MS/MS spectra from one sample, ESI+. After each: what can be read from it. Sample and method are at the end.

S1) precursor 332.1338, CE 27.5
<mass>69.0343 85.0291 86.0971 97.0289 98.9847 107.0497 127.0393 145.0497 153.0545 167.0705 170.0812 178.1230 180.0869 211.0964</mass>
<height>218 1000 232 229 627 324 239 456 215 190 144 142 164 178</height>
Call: Ion formula C14H22NO8+; adduct and structure open. Class: Organooxygen compounds. (p = 1.00).
Annotated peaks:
  69.0343 C4H5O+
  85.0291 C4H5O2+
  97.0289 C5H5O2+
  107.0497 C7H7O+
  127.0393 C6H7O3+
  145.0497 C6H9O4+
  153.0545 C8H9O3+
  167.0705 C9H11O3+
  170.0812 C8H12NO3+
  178.1230 C11H16NO+
  180.0869 C6H14NO5+
  211.0964 C11H15O4+

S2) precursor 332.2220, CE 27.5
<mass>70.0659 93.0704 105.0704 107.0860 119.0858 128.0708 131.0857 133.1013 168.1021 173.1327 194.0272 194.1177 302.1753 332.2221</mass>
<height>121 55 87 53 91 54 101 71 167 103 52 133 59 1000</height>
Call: Ion formula C20H30NO3+; adduct and structure open. (p = 0.99).
Annotated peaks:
  70.0659 C4H8N+
  93.0704 C7H9+
  105.0704 C8H9+
  107.0860 C8H11+
  119.0858 C9H11+
  128.0708 C6H10NO2+
  131.0857 C10H11+
  133.1013 C10H13+
  168.1021 C9H14NO2+
  173.1327 C13H17+
  194.1177 C11H16NO2+
  302.1753 C18H24NO3+
  332.2221 precursor

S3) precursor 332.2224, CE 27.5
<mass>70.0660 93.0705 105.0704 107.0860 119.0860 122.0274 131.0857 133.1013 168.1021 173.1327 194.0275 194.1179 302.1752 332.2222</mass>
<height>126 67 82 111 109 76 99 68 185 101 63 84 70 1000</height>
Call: Ion formula C20H30NO3+; adduct and structure open. (p = 0.99).
Annotated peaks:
  70.0660 C4H8N+
  93.0705 C7H9+
  105.0704 C8H9+
  107.0860 C8H11+
  119.0860 C9H11+
  131.0857 C10H11+
  133.1013 C10H13+
  168.1021 C9H14NO2+
  173.1327 C13H17+
  194.1179 C11H16NO2+
  302.1752 C18H24NO3+
  332.2222 precursor

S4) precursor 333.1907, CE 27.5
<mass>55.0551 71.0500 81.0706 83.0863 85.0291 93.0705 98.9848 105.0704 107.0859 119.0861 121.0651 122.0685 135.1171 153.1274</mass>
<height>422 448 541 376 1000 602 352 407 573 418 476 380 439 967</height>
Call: Ion C16H29O7+, likely [M+H]+ of C16H28O7; structure open. (p = 0.95).
Annotated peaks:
  55.0551 C4H7+
  71.0500 C4H7O+
  81.0706 C6H9+
  83.0863 C6H11+
  85.0291 C4H5O2+
  93.0705 C7H9+
  105.0704 C8H9+
  107.0859 C8H11+
  119.0861 C9H11+
  121.0651 C8H9O+
  135.1171 C10H15+
  153.1274 C10H17O+

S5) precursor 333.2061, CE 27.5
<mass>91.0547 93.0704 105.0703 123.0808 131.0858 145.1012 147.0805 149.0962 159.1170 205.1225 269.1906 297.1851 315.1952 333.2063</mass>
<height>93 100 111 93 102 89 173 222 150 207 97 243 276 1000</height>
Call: Ion formula C20H29O4+; adduct and structure open. (p = 1.00).
Annotated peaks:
  91.0547 C7H7+
  93.0704 C7H9+
  105.0703 C8H9+
  123.0808 C8H11O+
  131.0858 C10H11+
  145.1012 C11H13+
  147.0805 C10H11O+
  149.0962 C10H13O+
  159.1170 C12H15+
  205.1225 C13H17O2+
  269.1906 C19H25O+
  297.1851 C20H25O2+
  315.1952 C20H27O3+
  333.2063 precursor

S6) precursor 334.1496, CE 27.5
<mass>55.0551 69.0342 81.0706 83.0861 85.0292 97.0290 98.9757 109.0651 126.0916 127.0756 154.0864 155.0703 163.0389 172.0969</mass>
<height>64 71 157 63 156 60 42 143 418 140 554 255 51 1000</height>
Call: Ion formula C14H24NO8+; adduct and structure open. (p = 1.00).
Annotated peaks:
  55.0551 C4H7+
  69.0342 C4H5O+
  81.0706 C6H9+
  83.0861 C6H11+
  85.0292 C4H5O2+
  97.0290 C5H5O2+
  109.0651 C7H9O+
  126.0916 C7H12NO+
  127.0756 C7H11O2+
  154.0864 C8H12NO2+
  155.0703 C8H11O3+
  163.0389 C9H7O3+
  172.0969 C8H14NO3+

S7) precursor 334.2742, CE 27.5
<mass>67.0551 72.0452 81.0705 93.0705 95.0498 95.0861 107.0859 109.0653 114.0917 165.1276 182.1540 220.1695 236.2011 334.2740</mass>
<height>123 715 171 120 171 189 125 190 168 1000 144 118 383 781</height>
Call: Ion formula C21H36NO2+; adduct and structure open. (p = 0.97).
Annotated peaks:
  67.0551 C5H7+
  72.0452 C3H6NO+
  81.0705 C6H9+
  93.0705 C7H9+
  95.0498 C6H7O+
  95.0861 C7H11+
  107.0859 C8H11+
  109.0653 C7H9O+
  114.0917 C6H12NO+
  165.1276 C11H17O+
  182.1540 C11H20NO+
  220.1695 C14H22NO+
  236.2011 C15H26NO+
  334.2740 precursor

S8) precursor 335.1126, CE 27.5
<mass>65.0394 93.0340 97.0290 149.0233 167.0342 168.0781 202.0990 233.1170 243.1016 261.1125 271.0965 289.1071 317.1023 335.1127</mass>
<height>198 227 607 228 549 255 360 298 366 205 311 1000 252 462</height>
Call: Ion C17H19O7+, likely [M+H]+ of C17H18O7; structure open. (p = 0.95).
Annotated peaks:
  65.0394 C5H5+
  93.0340 C6H5O+
  97.0290 C5H5O2+
  149.0233 C8H5O3+
  167.0342 C8H7O4+
  168.0781 C9H12O3+•
  202.0990 C13H14O2+•
  233.1170 C14H17O3+
  243.1016 C15H15O3+
  261.1125 C15H17O4+
  271.0965 C16H15O4+
  289.1071 C16H17O5+
  317.1023 C17H17O6+
  335.1127 precursor

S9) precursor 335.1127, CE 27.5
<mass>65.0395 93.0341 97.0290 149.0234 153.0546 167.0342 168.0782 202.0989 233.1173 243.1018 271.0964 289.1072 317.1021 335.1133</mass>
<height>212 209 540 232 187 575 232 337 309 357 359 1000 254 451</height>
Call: Ion C17H19O7+, likely [M+H]+ of C17H18O7; structure open. (p = 0.95).
Annotated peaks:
  65.0395 C5H5+
  93.0341 C6H5O+
  97.0290 C5H5O2+
  149.0234 C8H5O3+
  153.0546 C8H9O3+
  167.0342 C8H7O4+
  168.0782 C9H12O3+•
  202.0989 C13H14O2+•
  233.1173 C14H17O3+
  243.1018 C15H15O3+
  271.0964 C16H15O4+
  289.1072 C16H17O5+
  317.1021 C17H17O6+
  335.1133 precursor

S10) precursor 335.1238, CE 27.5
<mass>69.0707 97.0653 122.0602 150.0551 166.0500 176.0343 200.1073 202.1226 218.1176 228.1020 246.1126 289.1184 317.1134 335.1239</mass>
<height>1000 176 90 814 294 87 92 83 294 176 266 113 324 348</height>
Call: Ion formula C16H19N2O6+; adduct and structure open. (p = 0.95).
Annotated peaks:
  69.0707 C5H9+
  97.0653 C6H9O+
  122.0602 C7H8NO+
  150.0551 C8H8NO2+
  166.0500 C8H8NO3+
  176.0343 C9H6NO3+
  200.1073 C13H14NO+
  202.1226 C13H16NO+
  218.1176 C13H16NO2+
  228.1020 C14H14NO2+
  246.1126 C14H16NO3+
  289.1184 C15H17N2O4+
  317.1134 C16H17N2O5+
  335.1239 precursor

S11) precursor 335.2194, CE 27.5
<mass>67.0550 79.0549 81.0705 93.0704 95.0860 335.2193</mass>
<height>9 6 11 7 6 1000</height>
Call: Ion C18H32NaO4+, likely [M+Na]+ of C18H32O4; structure open. (p = 0.95).
Annotated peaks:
  67.0550 C5H7+
  79.0549 C6H7+
  81.0705 C6H9+
  93.0704 C7H9+
  95.0860 C7H11+
  335.2193 precursor

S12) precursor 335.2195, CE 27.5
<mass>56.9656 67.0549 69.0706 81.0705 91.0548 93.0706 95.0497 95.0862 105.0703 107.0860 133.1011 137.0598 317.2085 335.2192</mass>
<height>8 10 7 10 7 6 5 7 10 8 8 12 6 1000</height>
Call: Ion C18H32NaO4+, likely [M+Na]+ of C18H32O4; structure open. (p = 0.93).
Annotated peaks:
  67.0549 C5H7+
  69.0706 C5H9+
  81.0705 C6H9+
  91.0548 C7H7+
  93.0706 C7H9+
  95.0497 C6H7O+
  95.0862 C7H11+
  105.0703 C8H9+
  107.0860 C8H11+
  133.1011 C10H13+
  137.0598 C8H9O2+
  317.2085 C18H30NaO3+
  335.2192 precursor

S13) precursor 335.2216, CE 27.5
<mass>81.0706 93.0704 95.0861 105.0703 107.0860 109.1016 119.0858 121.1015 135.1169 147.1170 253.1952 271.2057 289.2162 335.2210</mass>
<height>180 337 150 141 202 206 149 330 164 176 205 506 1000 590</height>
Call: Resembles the [M+H-H2O]+ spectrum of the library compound (C=C1CCC2C(C)(C(=O)O)CCCC2(C)C1CCC(=CCO)CO, m/z 319.2268); the precursor differs by +O. That gives C20H31O4+. The link is tentative.
Annotated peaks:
  81.0706 C6H9+
  93.0704 C7H9+
  95.0861 C7H11+
  105.0703 C8H9+
  107.0860 C8H11+
  109.1016 C8H13+
  119.0858 C9H11+
  121.1015 C9H13+
  135.1169 C10H15+
  147.1170 C11H15+
  271.2057 C19H27O+
  289.2162 C19H29O2+
  335.2210 precursor

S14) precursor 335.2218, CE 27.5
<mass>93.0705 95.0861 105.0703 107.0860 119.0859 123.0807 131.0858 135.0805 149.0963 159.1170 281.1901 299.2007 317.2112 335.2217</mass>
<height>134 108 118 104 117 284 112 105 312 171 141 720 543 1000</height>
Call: Ion C20H31O4+, likely [M+H]+ of C20H30O4; structure open. (p = 0.84).
Candidates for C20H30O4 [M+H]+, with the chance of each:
  bicyclo-PGE2, CCCCC1C(=O)CCC2C(CC=CCCCC(=O)O)C(=O)CC12, p=0.35
  C=CC1=CC(=O)C2C(CCC3C(C)(C)C(O)C(O)C(O)C23C)C1C, p=0.12
  not listed, p=0.53
Annotated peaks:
  93.0705 C7H9+
  95.0861 C7H11+
  105.0703 C8H9+
  107.0860 C8H11+
  119.0859 C9H11+
  123.0807 C8H11O+
  131.0858 C10H11+
  135.0805 C9H11O+
  149.0963 C10H13O+
  159.1170 C12H15+
  281.1901 C20H25O+
  299.2007 C20H27O2+
  317.2112 C20H29O3+
  335.2217 precursor

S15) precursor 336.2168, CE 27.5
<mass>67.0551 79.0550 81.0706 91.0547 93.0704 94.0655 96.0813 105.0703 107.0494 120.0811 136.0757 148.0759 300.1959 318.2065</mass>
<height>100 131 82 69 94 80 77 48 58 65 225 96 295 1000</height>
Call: Ion C19H30NO4+, likely [M+H]+ of C19H29NO4; structure open. (p = 0.76).
Annotated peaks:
  67.0551 C5H7+
  79.0550 C6H7+
  81.0706 C6H9+
  91.0547 C7H7+
  93.0704 C7H9+
  94.0655 C6H8N+
  96.0813 C6H10N+
  105.0703 C8H9+
  107.0494 C7H7O+
  120.0811 C8H10N+
  136.0757 C8H10NO+
  148.0759 C9H10NO+
  300.1959 C19H26NO2+
  318.2065 C19H28NO3+

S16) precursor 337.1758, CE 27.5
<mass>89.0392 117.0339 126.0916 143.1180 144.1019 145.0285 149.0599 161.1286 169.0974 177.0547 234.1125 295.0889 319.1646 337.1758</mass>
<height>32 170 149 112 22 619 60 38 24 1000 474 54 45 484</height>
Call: Ion C17H25N2O5+, likely [M+H]+ of C17H24N2O5; structure open. (p = 0.98).
Candidates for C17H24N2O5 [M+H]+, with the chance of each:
  COc1cc(C=CC(=O)NCCCNCCCC(=O)O)ccc1O (in silico), p=0.21
  not listed, p=0.79
Annotated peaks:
  117.0339 C8H5O+
  126.0916 C7H12NO+
  143.1180 C7H15N2O+
  145.0285 C9H5O2+
  149.0599 C9H9O2+
  177.0547 C10H9O3+
  234.1125 C13H16NO3+
  337.1758 precursor

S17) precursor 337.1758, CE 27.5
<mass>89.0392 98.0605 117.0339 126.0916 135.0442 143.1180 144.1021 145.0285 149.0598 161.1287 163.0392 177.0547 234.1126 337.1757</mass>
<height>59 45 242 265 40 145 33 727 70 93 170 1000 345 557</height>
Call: Ion C17H25N2O5+, likely [M+H]+ of C17H24N2O5; structure open. (p = 0.97).
Candidates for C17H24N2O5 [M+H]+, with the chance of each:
  COc1cc(C=CC(=O)NCCCNCCCC(=O)O)ccc1O (in silico), p=0.21
  not listed, p=0.79
Annotated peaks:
  89.0392 C7H5+
  98.0605 C5H8NO+
  117.0339 C8H5O+
  126.0916 C7H12NO+
  135.0442 C8H7O2+
  143.1180 C7H15N2O+
  145.0285 C9H5O2+
  149.0598 C9H9O2+
  161.1287 C7H17N2O2+
  163.0392 C9H7O3+
  177.0547 C10H9O3+
  234.1126 C13H16NO3+
  337.1757 precursor

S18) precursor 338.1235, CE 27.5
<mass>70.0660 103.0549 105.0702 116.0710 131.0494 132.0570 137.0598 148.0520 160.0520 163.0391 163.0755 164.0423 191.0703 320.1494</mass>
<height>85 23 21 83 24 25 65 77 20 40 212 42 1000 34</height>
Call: Ion formula C16H20NO7+; adduct and structure open. (p = 0.98).
Annotated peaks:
  70.0660 C4H8N+
  116.0710 C5H10NO2+
  137.0598 C8H9O2+
  163.0391 C9H7O3+
  163.0755 C10H11O2+
  191.0703 C11H11O3+

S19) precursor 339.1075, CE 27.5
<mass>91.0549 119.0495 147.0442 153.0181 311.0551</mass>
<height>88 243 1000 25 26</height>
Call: Ion formula C16H19O8+; adduct and structure open. (p = 1.00).
Annotated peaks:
  91.0549 C7H7+
  119.0495 C8H7O+
  147.0442 C9H7O2+

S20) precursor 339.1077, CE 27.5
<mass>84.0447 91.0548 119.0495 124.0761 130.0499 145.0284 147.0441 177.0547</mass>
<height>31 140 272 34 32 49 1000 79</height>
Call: Ion formula C16H19O8+; adduct and structure open. (p = 1.00).
Annotated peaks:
  91.0548 C7H7+
  119.0495 C8H7O+
  145.0284 C9H5O2+
  147.0441 C9H7O2+
  177.0547 C10H9O3+

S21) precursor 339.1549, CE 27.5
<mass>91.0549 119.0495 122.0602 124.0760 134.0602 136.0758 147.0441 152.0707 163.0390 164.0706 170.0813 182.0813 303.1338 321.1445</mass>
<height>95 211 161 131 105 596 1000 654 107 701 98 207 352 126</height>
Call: Tentative composition C16H23N2O6+. (p = 0.55).
Annotated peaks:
  91.0549 C7H7+
  119.0495 C8H7O+
  122.0602 C7H8NO+
  124.0760 C7H10NO+
  134.0602 C8H8NO+
  136.0758 C8H10NO+
  147.0441 C9H7O2+
  152.0707 C8H10NO2+
  163.0390 C9H7O3+
  164.0706 C9H10NO2+
  170.0813 C8H12NO3+
  182.0813 C9H12NO3+
  303.1338 C16H19N2O4+
  321.1445 C16H21N2O5+

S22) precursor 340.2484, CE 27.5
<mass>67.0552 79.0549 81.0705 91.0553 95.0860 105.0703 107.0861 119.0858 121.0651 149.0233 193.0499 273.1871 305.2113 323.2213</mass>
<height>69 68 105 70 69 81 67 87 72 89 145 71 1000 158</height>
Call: Ion C19H34NO4+, likely [M+NH4]+ of C19H30O4; structure open. (p = 0.99).
Annotated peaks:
  67.0552 C5H7+
  79.0549 C6H7+
  81.0705 C6H9+
  91.0553 C7H7+
  95.0860 C7H11+
  105.0703 C8H9+
  107.0861 C8H11+
  119.0858 C9H11+
  121.0651 C8H9O+
  149.0233 C8H5O3+
  305.2113 C19H29O3+
  323.2213 C19H31O4+

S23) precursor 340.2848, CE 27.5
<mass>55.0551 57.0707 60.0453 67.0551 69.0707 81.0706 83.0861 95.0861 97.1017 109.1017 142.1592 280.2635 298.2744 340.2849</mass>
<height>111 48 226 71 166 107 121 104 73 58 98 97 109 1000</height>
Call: Ion formula C20H38NO3+; adduct and structure open. (p = 0.99).
Annotated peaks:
  55.0551 C4H7+
  57.0707 C4H9+
  60.0453 C2H6NO+
  67.0551 C5H7+
  69.0707 C5H9+
  81.0706 C6H9+
  83.0861 C6H11+
  95.0861 C7H11+
  97.1017 C7H13+
  109.1017 C8H13+
  142.1592 C9H20N+
  280.2635 C18H34NO+
  298.2744 C18H36NO2+
  340.2849 precursor

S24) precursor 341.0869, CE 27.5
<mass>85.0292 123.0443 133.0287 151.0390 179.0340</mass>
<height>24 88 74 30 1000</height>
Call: [M+H]+ of Esculin (C15H16O9); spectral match. O=c1ccc2cc(OC3OC(CO)C(O)C(O)C3O)c(O)cc2o1 Could also be Cichoriin (O=c1ccc2cc(O)c(OC3OC(CO)C(O)C(O)C3O)cc2o1). Compound class: Phenylpropanoids and polyketides > Coumarins and derivatives.
Annotated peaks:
  85.0292 C4H5O2+
  123.0443 C7H7O2+
  133.0287 C8H5O2+
  151.0390 C8H7O3+
  179.0340 C9H7O4+

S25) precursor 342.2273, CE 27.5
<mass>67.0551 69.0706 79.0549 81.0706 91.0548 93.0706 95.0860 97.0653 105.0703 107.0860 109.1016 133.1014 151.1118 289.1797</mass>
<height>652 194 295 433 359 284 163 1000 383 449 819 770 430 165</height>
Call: Ion C18H32NO5+, likely [M+NH4]+ of C18H28O5; structure open. (p = 0.97).
Annotated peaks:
  67.0551 C5H7+
  69.0706 C5H9+
  79.0549 C6H7+
  81.0706 C6H9+
  91.0548 C7H7+
  93.0706 C7H9+
  95.0860 C7H11+
  97.0653 C6H9O+
  105.0703 C8H9+
  107.0860 C8H11+
  109.1016 C8H13+
  133.1014 C10H13+
  151.1118 C10H15O+
  289.1797 C18H25O3+

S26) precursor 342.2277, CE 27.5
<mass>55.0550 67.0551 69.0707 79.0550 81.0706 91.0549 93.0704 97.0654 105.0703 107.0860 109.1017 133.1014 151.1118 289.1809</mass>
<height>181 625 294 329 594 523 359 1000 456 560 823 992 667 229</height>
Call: Ion C18H32NO5+, likely [M+NH4]+ of C18H28O5; structure open. (p = 0.97).
Annotated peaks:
  55.0550 C4H7+
  67.0551 C5H7+
  69.0707 C5H9+
  79.0550 C6H7+
  81.0706 C6H9+
  91.0549 C7H7+
  93.0704 C7H9+
  97.0654 C6H9O+
  105.0703 C8H9+
  107.0860 C8H11+
  109.1017 C8H13+
  133.1014 C10H13+
  151.1118 C10H15O+
  289.1809 C18H25O3+

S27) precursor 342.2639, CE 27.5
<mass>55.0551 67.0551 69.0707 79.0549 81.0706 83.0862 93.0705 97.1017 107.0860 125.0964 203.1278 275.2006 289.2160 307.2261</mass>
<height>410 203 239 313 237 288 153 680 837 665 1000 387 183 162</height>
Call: Ion C19H36NO4+, likely [M+NH4]+ of C19H32O4; structure open. (p = 0.96).
Annotated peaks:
  55.0551 C4H7+
  67.0551 C5H7+
  69.0707 C5H9+
  79.0549 C6H7+
  81.0706 C6H9+
  83.0862 C6H11+
  93.0705 C7H9+
  97.1017 C7H13+
  107.0860 C8H11+
  125.0964 C8H13O+
  203.1278 C10H19O4+
  275.2006 C18H27O2+
  289.2160 C19H29O2+

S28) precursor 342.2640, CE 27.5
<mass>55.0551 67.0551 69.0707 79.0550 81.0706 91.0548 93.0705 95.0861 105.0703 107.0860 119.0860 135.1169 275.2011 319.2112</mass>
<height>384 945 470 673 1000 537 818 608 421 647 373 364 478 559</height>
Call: Ion C19H36NO4+, likely [M+NH4]+ of C19H32O4; structure open. (p = 0.97).
Annotated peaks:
  55.0551 C4H7+
  67.0551 C5H7+
  69.0707 C5H9+
  79.0550 C6H7+
  81.0706 C6H9+
  91.0548 C7H7+
  93.0705 C7H9+
  95.0861 C7H11+
  105.0703 C8H9+
  107.0860 C8H11+
  119.0860 C9H11+
  135.1169 C10H15+
  275.2011 C18H27O2+

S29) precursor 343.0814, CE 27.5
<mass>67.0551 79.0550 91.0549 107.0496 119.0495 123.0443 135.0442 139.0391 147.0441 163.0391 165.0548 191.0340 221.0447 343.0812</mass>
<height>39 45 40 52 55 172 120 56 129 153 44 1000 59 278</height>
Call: Ion C18H15O7+, likely [M+H]+ of C18H14O7; structure open. Class: Flavonoids. (p = 0.95).
Candidates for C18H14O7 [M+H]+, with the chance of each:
  O=c1ccc2c(O)cc3c(c2o1)CC(O)C(c1ccc(O)c(O)c1)O3, p=0.14
  Phyllocoumarin, O=c1ccc2c3c(c(O)cc2o1)CC(O)C(c1ccc(O)c(O)c1)O3, p=0.10
  not listed, p=0.76
Annotated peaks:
  79.0550 C6H7+
  91.0549 C7H7+
  107.0496 C7H7O+
  119.0495 C8H7O+
  123.0443 C7H7O2+
  135.0442 C8H7O2+
  139.0391 C7H7O3+
  147.0441 C9H7O2+
  163.0391 C9H7O3+
  165.0548 C9H9O3+
  191.0340 C10H7O4+
  221.0447 C11H9O5+
  343.0812 precursor

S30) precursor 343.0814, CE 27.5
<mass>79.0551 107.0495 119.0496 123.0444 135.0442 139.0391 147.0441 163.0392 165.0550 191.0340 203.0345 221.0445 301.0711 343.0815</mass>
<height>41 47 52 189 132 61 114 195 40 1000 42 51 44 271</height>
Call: Ion C18H15O7+, likely [M+H]+ of C18H14O7; structure open. Class: Flavonoids. (p = 0.96).
Candidates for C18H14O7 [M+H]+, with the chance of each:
  O=c1ccc2c(O)cc3c(c2o1)CC(O)C(c1ccc(O)c(O)c1)O3, p=0.14
  Phyllocoumarin, O=c1ccc2c3c(c(O)cc2o1)CC(O)C(c1ccc(O)c(O)c1)O3, p=0.10
  not listed, p=0.76
Annotated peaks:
  79.0551 C6H7+
  107.0495 C7H7O+
  119.0496 C8H7O+
  123.0444 C7H7O2+
  135.0442 C8H7O2+
  139.0391 C7H7O3+
  147.0441 C9H7O2+
  163.0392 C9H7O3+
  165.0550 C9H9O3+
  191.0340 C10H7O4+
  203.0345 C11H7O4+
  221.0445 C11H9O5+
  301.0711 C16H13O6+
  343.0815 precursor

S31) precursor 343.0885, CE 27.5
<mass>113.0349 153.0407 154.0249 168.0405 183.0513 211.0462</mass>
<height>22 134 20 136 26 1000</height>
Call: Ion C12H15N4O8+, likely [M+H]+ of C12H14N4O8; structure open. Class: Purine nucleosides. (p = 0.95).
Annotated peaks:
  153.0407 C5H5N4O2+
  168.0405 C6H6N3O3+
  211.0462 C7H7N4O4+

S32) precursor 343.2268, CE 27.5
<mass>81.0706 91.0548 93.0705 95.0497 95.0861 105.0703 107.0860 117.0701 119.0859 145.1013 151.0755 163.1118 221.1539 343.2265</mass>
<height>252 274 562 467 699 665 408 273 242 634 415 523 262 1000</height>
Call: Ion formula C22H31O3+; adduct and structure open. (p = 1.00).
Annotated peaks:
  81.0706 C6H9+
  91.0548 C7H7+
  93.0705 C7H9+
  95.0497 C6H7O+
  95.0861 C7H11+
  105.0703 C8H9+
  107.0860 C8H11+
  117.0701 C9H9+
  119.0859 C9H11+
  145.1013 C11H13+
  151.0755 C9H11O2+
  163.1118 C11H15O+
  221.1539 C14H21O2+
  343.2265 precursor

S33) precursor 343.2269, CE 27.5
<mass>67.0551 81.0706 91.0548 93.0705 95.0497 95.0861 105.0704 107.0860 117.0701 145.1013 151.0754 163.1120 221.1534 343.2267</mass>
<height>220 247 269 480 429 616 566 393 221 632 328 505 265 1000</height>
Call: Ion formula C22H31O3+; adduct and structure open. (p = 1.00).
Annotated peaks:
  67.0551 C5H7+
  81.0706 C6H9+
  91.0548 C7H7+
  93.0705 C7H9+
  95.0497 C6H7O+
  95.0861 C7H11+
  105.0704 C8H9+
  107.0860 C8H11+
  117.0701 C9H9+
  145.1013 C11H13+
  151.0754 C9H11O2+
  163.1120 C11H15O+
  221.1534 C14H21O2+
  343.2267 precursor

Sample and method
Species named by the depositors: Coffea arabica
Acquired on: Q Exactive
Dataset: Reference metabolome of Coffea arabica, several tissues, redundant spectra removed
